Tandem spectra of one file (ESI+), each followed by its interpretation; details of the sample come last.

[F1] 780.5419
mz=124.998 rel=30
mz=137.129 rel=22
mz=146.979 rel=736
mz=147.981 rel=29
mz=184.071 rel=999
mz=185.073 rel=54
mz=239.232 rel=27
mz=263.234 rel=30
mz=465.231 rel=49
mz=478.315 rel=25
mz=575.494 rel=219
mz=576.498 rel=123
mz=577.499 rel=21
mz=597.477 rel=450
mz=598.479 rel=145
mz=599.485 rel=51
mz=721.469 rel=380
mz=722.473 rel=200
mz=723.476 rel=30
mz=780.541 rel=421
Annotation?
Ion formula C42H80NNaO8P+; adduct and structure open. Class: Glycerophospholipids. Eluted at 738 s.
Annotated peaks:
780.541 C42H80NNaO8P+ (precursor)
722.473 C38H70NNaO8P+

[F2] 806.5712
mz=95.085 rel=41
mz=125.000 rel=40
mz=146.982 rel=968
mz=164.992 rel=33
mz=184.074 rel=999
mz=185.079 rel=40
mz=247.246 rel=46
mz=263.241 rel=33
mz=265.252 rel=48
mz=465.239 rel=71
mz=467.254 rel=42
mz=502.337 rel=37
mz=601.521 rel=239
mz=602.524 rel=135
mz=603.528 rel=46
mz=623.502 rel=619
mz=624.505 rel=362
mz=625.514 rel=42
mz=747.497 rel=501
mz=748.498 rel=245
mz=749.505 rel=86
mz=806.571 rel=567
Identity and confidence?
C46H81NO8P+; most likely C46H80NO8P as [M+H]+. No structure assigned. Class: Glycerophospholipids. Eluted at 747 s.
Annotated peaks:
806.571 C46H81NO8P+ (precursor)
749.505 C43H74O8P+
467.254 C25H40O6P+
465.239 C25H38O6P+
265.252 C18H33O+
125.000 C2H6O4P+
95.085 C7H11+

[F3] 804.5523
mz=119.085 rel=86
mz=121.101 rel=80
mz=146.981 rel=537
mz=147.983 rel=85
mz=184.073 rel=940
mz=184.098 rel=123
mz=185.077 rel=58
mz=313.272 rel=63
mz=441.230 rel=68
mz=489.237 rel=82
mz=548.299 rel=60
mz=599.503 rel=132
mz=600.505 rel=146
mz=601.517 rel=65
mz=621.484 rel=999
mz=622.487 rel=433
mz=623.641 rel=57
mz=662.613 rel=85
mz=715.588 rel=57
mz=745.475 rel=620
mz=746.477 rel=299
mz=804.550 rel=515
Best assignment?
Ion formula C44H80NNaO8P+; adduct and structure open. Class: Glycerophospholipids. Eluted at 729 s.
Annotated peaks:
804.550 C44H80NNaO8P+ (precursor)
745.475 C41H71NaO8P+
600.505 C33H72NNaO4P+
489.237 C25H39NaO6P+
313.272 C19H37O3+
146.981 C2H5NaO4P+
121.101 C9H13+
119.085 C9H11+

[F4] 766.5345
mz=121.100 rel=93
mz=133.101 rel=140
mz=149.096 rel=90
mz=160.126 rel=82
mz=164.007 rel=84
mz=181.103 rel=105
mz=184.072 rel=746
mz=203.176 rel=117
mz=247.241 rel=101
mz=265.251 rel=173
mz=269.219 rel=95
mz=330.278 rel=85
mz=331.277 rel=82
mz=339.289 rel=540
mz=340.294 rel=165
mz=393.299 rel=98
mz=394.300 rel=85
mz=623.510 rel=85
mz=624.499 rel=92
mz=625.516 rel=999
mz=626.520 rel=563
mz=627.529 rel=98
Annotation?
Ion formula C43H77NO8P+; adduct and structure open. Class: Glycerophospholipids. Eluted at 725 s.
Annotated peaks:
627.529 C41H71O4+
626.520 C41H70O4+•
625.516 C41H69O4+
623.510 C38H72O4P+
393.299 C24H41O4+
339.289 C21H39O3+
330.278 C22H36NO+
265.251 C18H33O+
247.241 C18H31+
149.096 C10H13O+
133.101 C10H13+
121.100 C9H13+

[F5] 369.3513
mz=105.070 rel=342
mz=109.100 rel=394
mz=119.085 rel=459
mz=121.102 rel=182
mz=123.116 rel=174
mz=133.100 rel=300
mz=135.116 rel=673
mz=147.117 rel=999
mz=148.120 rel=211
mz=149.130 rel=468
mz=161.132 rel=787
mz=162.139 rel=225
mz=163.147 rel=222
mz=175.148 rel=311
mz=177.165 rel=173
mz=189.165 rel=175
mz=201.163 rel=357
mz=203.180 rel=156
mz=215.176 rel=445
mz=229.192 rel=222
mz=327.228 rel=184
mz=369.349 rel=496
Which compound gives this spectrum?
Ion formula C27H45+; adduct and structure open. Class: Steroids and steroid derivatives. Eluted at 726 s.
Annotated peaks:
369.349 C27H45+ (precursor)
203.180 C15H23+
201.163 C15H21+
163.147 C12H19+
162.139 C12H18+•
161.132 C12H17+
147.117 C11H15+
135.116 C10H15+
133.100 C10H13+
123.116 C9H15+
119.085 C9H11+
109.100 C8H13+
105.070 C8H9+

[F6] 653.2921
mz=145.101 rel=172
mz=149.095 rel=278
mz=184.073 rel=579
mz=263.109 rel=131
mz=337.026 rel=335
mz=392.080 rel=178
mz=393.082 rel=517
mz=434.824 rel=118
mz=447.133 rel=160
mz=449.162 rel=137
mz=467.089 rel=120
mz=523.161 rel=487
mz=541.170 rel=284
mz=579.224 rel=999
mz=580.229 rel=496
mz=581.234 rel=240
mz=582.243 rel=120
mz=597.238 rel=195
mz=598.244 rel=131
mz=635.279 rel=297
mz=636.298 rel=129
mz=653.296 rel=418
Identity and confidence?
C36H36F3N8O+ fits the precursor and fragments; [M+H]+ of C36H35F3N8O. Structure not assigned. Eluted at 471 s.
Annotated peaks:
653.296 C36H36F3N8O+ (precursor)
635.279 C36H34F3N8+
582.243 C34H31F3N5O+
579.224 C34H28F3N5O+•
541.170 C28H20F3N8O+
523.161 C30H20F3N5O+•

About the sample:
Organism: Homo sapiens
Acquired on: maXis
Study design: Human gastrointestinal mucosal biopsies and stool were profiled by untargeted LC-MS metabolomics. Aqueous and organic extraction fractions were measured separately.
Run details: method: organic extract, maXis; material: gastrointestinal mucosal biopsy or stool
Study: Human dataset
Repository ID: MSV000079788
